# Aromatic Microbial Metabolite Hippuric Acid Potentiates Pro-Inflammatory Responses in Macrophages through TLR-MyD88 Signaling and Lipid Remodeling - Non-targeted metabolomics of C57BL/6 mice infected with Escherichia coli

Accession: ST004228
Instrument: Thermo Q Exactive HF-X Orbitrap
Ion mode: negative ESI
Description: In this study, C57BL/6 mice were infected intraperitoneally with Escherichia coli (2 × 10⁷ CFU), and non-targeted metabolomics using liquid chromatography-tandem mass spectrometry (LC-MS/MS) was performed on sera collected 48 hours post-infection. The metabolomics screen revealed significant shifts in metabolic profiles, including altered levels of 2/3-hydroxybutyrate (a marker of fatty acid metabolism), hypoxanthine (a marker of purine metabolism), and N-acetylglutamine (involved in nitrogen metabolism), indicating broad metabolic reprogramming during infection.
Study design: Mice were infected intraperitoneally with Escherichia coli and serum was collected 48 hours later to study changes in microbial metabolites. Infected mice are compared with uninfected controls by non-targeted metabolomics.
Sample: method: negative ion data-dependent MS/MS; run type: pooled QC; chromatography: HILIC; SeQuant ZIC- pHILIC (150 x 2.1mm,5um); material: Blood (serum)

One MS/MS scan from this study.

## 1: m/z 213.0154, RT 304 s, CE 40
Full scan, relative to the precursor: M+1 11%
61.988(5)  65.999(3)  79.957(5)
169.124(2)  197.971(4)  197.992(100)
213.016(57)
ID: Ion C7H5N2O6-, likely [M-H]- of C7H6N2O6; structure open. Likely class: Phenols.
